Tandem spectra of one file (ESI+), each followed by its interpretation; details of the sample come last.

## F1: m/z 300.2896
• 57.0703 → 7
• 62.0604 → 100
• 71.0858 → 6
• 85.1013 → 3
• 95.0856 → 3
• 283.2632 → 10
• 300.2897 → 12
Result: Palmitoylethanolamide, C18H37NO2, [M+H]+, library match (level 2). SMILES CCCCCCCCCCCCCCCC(=O)NCCO In shorthand, NAE 16:0. Branching and double-bond position are not determined by this spectrum. Observed at 370 s.

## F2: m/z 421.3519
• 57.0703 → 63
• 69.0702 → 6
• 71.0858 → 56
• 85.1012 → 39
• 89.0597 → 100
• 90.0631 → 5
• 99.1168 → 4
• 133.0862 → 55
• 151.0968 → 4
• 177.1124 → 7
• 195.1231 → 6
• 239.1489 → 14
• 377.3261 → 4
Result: Main product ions: 71.0858 C5H11+, 57.0703 C4H9+. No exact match. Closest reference: Laureth-5, CCCCCCCCCCCCOCCOCCOCCOCCOCCO ([M+H]+ 407.3367), shifted by +14.0157 (+CH2). So [M+H]+ of C23H48O6. Suggests one more CH2 (methylated form or homolog). The scaffold is a hypothesis. Observed at 359 s.

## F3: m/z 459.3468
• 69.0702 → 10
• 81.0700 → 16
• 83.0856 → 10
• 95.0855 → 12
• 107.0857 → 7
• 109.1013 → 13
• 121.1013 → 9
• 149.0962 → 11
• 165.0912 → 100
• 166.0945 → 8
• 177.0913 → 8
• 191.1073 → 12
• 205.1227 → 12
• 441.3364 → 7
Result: Ion C29H47O4+, likely [M+H]+ of C29H46O4; structure open. Class: Prenol lipids. Estimated probability 0.81. Observed at 398 s.
Structure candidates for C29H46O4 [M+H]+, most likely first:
  CC(=CCCC(C)CCCC(C)CCCC1(C)CCc2c(C)c(O)c(C)c(C)c2O1)C(=O)O (in silico), p=0.09
  Cc1c(C)c2c(c(C=O)c1O)CCC(C)(C(=O)CCC(C)CCCC(C)CCCC(C)C)O2, p=0.07
  Cc1c(C)c2c(c(C)c1OCCCCC(=O)O)CCC(C)(C=CCC(C)CCCC(C)C)O2, p=0.04
  something else, p=0.80

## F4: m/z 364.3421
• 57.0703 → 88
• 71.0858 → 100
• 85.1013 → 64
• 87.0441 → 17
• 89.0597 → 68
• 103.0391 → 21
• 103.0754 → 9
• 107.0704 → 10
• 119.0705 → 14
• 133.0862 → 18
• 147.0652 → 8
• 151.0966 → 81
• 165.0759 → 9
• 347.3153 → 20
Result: Ion C20H46NO4+, likely [M+NH4]+ of C20H42O4; structure open. Class: Organooxygen compounds. Estimated probability 0.99. Observed at 375 s.
Structure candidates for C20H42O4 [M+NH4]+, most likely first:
  2-[2-(2-tetradecoxyethoxy)ethoxy]ethanol, CCCCCCCCCCCCCCOCCOCCOCCO, p=0.44
  something else, p=0.56

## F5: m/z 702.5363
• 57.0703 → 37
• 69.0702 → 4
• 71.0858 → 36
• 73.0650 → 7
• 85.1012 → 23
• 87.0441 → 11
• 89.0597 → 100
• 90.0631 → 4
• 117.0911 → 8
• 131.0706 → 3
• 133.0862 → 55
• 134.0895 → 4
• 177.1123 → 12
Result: Ion C35H76NO12+, likely [M+NH4]+ of C35H72O12; structure open. Class: Organooxygen compounds. Estimated probability 0.96. Observed at 358 s.
Structure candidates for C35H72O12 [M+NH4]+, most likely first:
  CCCCCCCCCCCCCOCCOCCOCCOCCOCCOCCOCCOCCOCCOCCOCCO, p=0.30
  CC(C)CCCCCCCCCCOCCOCCOCCOCCOCCOCCOCCOCCOCCOCCOCCO, p=0.08
  something else, p=0.62

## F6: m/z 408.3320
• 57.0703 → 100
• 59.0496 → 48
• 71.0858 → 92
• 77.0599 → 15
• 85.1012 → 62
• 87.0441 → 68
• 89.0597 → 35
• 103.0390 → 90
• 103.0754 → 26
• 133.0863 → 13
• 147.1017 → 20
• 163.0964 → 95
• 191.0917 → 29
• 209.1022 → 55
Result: Fragment formulas: 163.0964 C7H15O4+, 103.0390 C4H7O3+, 71.0858 C5H11+, 57.0703 C4H9+. Ion C21H46NO6+, likely [M+NH4]+ of C21H42O6; structure open. Class: Carboxylic acids and derivatives. Estimated probability 0.99. Observed at 362 s.
Structure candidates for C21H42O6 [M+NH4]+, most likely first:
  2-[2-[2-(2-tridecoxyethoxy)ethoxy]ethoxy]acetic acid, CCCCCCCCCCCCCOCCOCCOCCOCC(=O)O, p=0.30
  something else, p=0.70

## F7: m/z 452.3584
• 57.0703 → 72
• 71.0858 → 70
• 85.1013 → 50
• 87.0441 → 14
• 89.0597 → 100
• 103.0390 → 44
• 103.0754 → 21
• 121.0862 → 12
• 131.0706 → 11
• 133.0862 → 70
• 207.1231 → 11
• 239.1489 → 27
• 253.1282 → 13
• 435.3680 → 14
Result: Ion C23H50NO7+, likely [M+NH4]+ of C23H46O7; structure open. Class: Carboxylic acids and derivatives. Estimated probability 0.96. Observed at 372 s.
Structure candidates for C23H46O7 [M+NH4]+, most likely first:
  CCCCCCCCCCCCCOCCOCCOCCOCCOCC(=O)O, p=0.30
  CCCCCCCCCCCCCOC(=O)COCCOCCOCCOCCO, p=0.18
  something else, p=0.52

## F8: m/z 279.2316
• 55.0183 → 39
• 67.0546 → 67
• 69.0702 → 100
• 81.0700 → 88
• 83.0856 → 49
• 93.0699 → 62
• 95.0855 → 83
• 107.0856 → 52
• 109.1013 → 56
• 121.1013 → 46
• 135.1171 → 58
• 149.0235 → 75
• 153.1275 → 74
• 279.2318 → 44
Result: Composition C18H31O2+; not identified further. Class: Fatty Acyls. Possibly formed in the source. Estimated probability 1.00. Observed at 352 s.

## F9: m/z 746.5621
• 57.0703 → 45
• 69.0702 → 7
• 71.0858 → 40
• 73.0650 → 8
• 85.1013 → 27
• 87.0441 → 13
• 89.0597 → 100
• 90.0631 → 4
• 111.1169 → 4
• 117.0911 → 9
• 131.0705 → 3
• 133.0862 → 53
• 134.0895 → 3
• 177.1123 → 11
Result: Main product ions: 133.0862 C6H13O3+, 89.0597 C4H9O2+, 57.0703 C4H9+. Ion C37H80NO13+, likely [M+NH4]+ of C37H76O13; structure open. Class: Organooxygen compounds. Estimated probability 0.98. Observed at 349 s.
Structure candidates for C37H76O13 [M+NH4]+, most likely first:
  CCCCCCCCCCCCCOCCOCCOCCOCCOCCOCCOCCOCCOCCOCCOCCOCCO, p=0.30
  CC(C)CCCCCCCCCCOCCOCCOCCOCCOCCOCCOCCOCCOCCOCCOCCOCCO, p=0.06
  something else, p=0.64

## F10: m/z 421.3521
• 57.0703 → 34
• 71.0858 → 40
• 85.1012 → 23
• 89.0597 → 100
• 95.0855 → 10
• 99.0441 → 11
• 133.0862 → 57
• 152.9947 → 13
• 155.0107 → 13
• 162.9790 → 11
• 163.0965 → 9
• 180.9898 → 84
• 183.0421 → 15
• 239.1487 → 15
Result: Fragment formulas: 85.1012 C6H13+, 71.0858 C5H11+, 57.0703 C4H9+. Ion C23H49O6+, likely [M+H]+ of C23H48O6; structure open. Class: Organooxygen compounds. Estimated probability 0.93. Observed at 381 s.
Structure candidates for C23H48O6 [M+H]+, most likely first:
  2-[2-[2-[2-(2-tridecoxyethoxy)ethoxy]ethoxy]ethoxy]ethanol, CCCCCCCCCCCCCOCCOCCOCCOCCOCCO, p=0.48
  something else, p=0.52

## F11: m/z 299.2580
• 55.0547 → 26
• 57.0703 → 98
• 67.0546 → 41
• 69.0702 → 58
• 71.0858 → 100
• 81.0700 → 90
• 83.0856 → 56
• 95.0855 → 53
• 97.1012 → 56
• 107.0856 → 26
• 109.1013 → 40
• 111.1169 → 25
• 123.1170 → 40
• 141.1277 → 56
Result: Composition C18H35O3+; not identified further. Class: Fatty Acyls. Estimated probability 1.00. Observed at 366 s.

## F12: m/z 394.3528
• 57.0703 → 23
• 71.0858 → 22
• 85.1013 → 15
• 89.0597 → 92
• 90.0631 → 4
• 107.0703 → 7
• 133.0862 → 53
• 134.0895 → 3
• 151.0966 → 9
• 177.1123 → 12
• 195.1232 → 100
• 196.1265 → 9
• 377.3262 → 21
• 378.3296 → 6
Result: Ion C21H48NO5+, likely [M+NH4]+ of C21H44O5; structure open. Class: Organooxygen compounds. Estimated probability 0.99. Observed at 378 s.
Structure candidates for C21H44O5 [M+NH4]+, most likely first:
  2-[2-[2-(2-tridecoxyethoxy)ethoxy]ethoxy]ethanol, CCCCCCCCCCCCCOCCOCCOCCOCCO, p=0.30
  2-[2-[2-[2-(11-methyldodecoxy)ethoxy]ethoxy]ethoxy]ethanol, CC(C)CCCCCCCCCCOCCOCCOCCOCCO, p=0.05
  something else, p=0.65

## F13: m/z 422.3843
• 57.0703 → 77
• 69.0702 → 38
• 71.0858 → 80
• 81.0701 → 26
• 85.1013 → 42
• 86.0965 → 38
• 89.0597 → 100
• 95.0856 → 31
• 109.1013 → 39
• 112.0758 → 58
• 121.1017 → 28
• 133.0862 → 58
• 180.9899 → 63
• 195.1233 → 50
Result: Main product ions: 71.0858 C5H11+, 57.0703 C4H9+. Composition C23H52NO5+; not identified further. Estimated probability 0.96. Observed at 388 s.

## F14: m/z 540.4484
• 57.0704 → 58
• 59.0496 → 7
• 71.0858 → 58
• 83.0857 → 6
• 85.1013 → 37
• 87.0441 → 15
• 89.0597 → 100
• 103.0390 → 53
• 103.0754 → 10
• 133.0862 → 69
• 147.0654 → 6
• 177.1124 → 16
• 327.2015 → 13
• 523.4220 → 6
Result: Ion C28H62NO8+, likely [M+NH4]+ of C28H58O8; structure open. Estimated probability 0.99. Observed at 368 s.
Structure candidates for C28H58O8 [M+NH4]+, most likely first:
  CCCCCCCCCCCCCCOCCOCCOCCOCCOCCOCCOCCO, p=0.48
  something else, p=0.52

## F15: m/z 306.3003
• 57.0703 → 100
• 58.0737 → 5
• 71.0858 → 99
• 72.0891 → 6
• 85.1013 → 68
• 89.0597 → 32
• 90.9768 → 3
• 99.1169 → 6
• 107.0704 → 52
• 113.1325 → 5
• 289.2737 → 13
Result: Ion C17H40NO3+, likely [M+NH4]+ of C17H36O3; structure open. Class: Organooxygen compounds. Estimated probability 0.98. Observed at 364 s.
Structure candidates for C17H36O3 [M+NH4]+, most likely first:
  2-(2-tridecoxyethoxy)ethanol, CCCCCCCCCCCCCOCCOCCO, p=0.16
  something else, p=0.84

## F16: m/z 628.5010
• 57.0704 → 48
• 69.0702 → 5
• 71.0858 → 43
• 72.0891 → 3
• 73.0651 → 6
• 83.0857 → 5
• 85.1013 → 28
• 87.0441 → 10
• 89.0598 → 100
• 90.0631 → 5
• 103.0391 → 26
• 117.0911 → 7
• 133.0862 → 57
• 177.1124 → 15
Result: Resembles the [M+NH4]+ spectrum of Polidocanol (CCCCCCCCCCCCOCCOCCOCCOCCOCCOCCOCCOCCOCCO, m/z 600.4681); the precursor differs by +C2H4. So [M+NH4]+ of C32H66O10. Suggests C2H4 more (chain two carbons longer, or two methyls). The formula is firmer than the structure. Observed at 368 s.

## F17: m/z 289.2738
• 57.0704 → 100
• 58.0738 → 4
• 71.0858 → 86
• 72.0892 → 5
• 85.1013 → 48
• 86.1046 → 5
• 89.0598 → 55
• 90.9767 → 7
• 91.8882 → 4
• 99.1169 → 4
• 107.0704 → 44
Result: Fragment formulas: 85.1013 C6H13+, 71.0858 C5H11+, 57.0704 C4H9+. Ion C17H37O3+, likely [M+H]+ of C17H36O3; structure open. Class: Organooxygen compounds. Estimated probability 1.00. Observed at 375 s.
Structure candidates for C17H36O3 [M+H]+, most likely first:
  2-(2-tridecoxyethoxy)ethanol, CCCCCCCCCCCCCOCCOCCO, p=0.27
  something else, p=0.73

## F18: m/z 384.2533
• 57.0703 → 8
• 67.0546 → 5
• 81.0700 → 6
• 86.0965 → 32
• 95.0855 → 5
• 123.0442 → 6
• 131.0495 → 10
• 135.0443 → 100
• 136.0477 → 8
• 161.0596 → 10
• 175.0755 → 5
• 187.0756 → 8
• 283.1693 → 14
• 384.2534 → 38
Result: [M+H]+ of guineensine (C24H33NO3); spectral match. CC(C)CNC(=O)C=CC=CCCCCCCC=Cc1ccc2c(c1)OCO2 Chain isomers are possible. (Organoheterocyclic compounds > Benzodioxoles). Observed at 370 s.

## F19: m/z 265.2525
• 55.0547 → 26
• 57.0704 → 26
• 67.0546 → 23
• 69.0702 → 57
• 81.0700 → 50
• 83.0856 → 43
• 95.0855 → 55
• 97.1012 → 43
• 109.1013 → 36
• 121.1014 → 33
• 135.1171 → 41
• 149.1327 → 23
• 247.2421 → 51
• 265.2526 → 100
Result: Composition C18H33O+; not identified further. Estimated probability 1.00. Observed at 356 s.

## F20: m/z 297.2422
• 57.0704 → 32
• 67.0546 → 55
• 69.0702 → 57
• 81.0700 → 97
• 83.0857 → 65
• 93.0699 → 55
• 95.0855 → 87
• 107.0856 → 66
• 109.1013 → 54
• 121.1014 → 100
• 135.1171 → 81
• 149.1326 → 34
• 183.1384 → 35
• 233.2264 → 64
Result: Peaks explained: 121.1014 C9H13+, 81.0700 C6H9+. Composition C18H33O3+; not identified further. Estimated probability 1.00. Observed at 357 s.

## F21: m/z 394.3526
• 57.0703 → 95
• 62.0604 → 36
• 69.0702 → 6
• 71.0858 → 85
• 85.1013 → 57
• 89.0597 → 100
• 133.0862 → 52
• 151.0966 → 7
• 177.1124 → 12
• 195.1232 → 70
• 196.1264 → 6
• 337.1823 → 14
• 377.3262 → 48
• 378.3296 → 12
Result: Composition C21H48NO5+; not identified further. Class: Organooxygen compounds. Estimated probability 0.99. Observed at 356 s.

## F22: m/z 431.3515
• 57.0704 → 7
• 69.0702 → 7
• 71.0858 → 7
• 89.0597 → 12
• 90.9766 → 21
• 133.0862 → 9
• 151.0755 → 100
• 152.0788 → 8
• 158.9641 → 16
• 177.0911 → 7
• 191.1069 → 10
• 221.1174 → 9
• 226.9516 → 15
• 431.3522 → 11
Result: Composition C28H47O3+; not identified further. Estimated probability 0.97. Observed at 371 s.

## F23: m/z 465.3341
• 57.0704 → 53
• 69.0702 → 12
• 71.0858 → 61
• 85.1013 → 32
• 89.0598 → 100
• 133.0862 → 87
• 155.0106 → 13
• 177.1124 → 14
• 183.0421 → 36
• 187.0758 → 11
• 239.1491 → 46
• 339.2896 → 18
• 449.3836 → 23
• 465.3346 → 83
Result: Composition C29H46NaO3+; not identified further. This ion alone may not settle the call. Estimated probability 0.96. Observed at 392 s.

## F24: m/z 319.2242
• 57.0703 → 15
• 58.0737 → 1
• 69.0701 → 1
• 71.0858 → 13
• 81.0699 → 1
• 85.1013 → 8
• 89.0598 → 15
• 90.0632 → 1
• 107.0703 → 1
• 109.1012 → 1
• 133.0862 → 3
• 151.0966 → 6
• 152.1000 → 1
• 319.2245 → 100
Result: Composition C18H32NaO3+; not identified further. This ion alone may not settle the call. Estimated probability 0.96. Observed at 349 s.

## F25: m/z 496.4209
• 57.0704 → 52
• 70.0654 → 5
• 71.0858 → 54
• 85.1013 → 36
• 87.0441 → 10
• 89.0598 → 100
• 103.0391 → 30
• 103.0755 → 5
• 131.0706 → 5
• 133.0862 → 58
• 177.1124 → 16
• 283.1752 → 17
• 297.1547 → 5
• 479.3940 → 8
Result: Ion C26H58NO7+, likely [M+NH4]+ of C26H54O7; structure open. Estimated probability 0.99. Observed at 372 s.
Structure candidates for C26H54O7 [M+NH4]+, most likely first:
  3,6,9,12,15,18-Hexaoxadotriacontan-1-ol, CCCCCCCCCCCCCCOCCOCCOCCOCCOCCOCCO, p=0.48
  something else, p=0.52

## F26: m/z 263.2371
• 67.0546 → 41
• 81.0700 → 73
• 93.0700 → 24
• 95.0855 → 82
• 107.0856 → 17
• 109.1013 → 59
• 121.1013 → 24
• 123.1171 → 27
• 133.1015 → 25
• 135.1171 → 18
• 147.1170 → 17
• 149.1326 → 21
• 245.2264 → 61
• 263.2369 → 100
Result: Composition C18H31O+; not identified further. Class: Fatty Acyls. Estimated probability 1.00. Observed at 399 s.

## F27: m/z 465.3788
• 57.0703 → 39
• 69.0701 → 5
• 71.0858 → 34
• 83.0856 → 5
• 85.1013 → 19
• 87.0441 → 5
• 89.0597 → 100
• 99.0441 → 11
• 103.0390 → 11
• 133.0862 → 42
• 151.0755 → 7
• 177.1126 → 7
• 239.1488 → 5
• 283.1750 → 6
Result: Peaks explained: 85.1013 C6H13+, 71.0858 C5H11+, 57.0703 C4H9+. Ion C25H53O7+, likely [M+H]+ of C25H52O7; structure open. Class: Organooxygen compounds. Estimated probability 0.95. Observed at 373 s.
Structure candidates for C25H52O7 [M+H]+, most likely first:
  CCCCCCCCCCCCCOCCOCCOCCOCCOCCOCCO, p=0.30
  CC(C)CCCCCCCCCCOCCOCCOCCOCCOCCOCCO, p=0.12
  something else, p=0.58

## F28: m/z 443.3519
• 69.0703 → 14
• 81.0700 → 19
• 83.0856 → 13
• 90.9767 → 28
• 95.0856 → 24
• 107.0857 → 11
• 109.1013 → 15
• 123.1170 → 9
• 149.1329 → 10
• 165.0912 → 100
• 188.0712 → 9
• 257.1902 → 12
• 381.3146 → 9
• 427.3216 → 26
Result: Assigned ions: 427.3216 C28H43O3+, 165.0912 C10H13O2+. Composition C29H47O3+; not identified further. Estimated probability 0.97. Observed at 397 s.

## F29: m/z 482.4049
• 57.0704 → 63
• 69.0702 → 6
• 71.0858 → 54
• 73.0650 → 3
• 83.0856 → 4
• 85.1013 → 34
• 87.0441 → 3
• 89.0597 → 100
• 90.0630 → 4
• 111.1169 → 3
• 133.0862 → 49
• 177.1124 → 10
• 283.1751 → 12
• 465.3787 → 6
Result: Fragments: 71.0858 C5H11+, 57.0704 C4H9+. Ion C25H56NO7+, likely [M+NH4]+ of C25H52O7; structure open. Class: Organooxygen compounds. Estimated probability 1.00. Observed at 354 s.
Structure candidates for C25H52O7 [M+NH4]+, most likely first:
  CCCCCCCCCCCCCOCCOCCOCCOCCOCCOCCO, p=0.30
  CC(C)CCCCCCCCCCOCCOCCOCCOCCOCCOCCO, p=0.11
  something else, p=0.59

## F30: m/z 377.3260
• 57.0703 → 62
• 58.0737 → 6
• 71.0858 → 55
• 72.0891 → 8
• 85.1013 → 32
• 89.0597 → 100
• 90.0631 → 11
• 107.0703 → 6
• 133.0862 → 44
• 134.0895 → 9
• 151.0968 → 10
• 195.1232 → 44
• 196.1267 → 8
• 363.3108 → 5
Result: Composition C21H45O5+; not identified further. Class: Organooxygen compounds. Estimated probability 1.00. Observed at 367 s.

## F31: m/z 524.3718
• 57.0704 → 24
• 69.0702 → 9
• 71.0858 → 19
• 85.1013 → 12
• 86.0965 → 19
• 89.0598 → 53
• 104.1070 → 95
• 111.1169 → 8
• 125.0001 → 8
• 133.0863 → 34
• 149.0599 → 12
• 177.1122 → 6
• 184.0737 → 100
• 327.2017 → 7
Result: Main product ions: 184.0737 C5H15NO4P+, 104.1070 C5H14NO+, 57.0704 C4H9+. LPC 18:0, C26H54NO7P, [M+H]+; lysophosphatidylcholine by its class-specific fragments. The spectrum gives chain length, not branching or attachment site. Observed at 349 s.

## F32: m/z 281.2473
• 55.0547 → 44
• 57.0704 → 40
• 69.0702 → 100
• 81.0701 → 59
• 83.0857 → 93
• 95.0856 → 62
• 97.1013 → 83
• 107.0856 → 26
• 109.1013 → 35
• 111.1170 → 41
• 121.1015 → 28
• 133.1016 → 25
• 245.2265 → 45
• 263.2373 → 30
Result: Composition C18H33O2+; not identified further. Class: Fatty Acyls. Estimated probability 1.00. Observed at 399 s.

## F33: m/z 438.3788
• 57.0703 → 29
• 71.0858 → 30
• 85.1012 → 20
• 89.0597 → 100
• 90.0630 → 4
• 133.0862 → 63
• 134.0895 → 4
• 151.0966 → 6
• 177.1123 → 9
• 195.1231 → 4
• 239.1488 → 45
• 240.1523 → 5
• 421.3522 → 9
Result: Assigned ions: 239.1488 C10H23O6+, 71.0858 C5H11+, 57.0703 C4H9+. Ion C23H52NO6+, likely [M+NH4]+ of C23H48O6; structure open. Class: Organooxygen compounds. Estimated probability 0.90. Observed at 373 s.
Structure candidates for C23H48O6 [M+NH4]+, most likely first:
  2-[2-[2-[2-(2-tridecoxyethoxy)ethoxy]ethoxy]ethoxy]ethanol, CCCCCCCCCCCCCOCCOCCOCCOCCOCCO, p=0.30
  CCCCCCCCCCCC(C)OCCOCCOCCOCCOCCO (in silico), p=0.07
  something else, p=0.63

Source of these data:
Organism or sample type: Homo sapiens
MS platform: Q Exactive
Study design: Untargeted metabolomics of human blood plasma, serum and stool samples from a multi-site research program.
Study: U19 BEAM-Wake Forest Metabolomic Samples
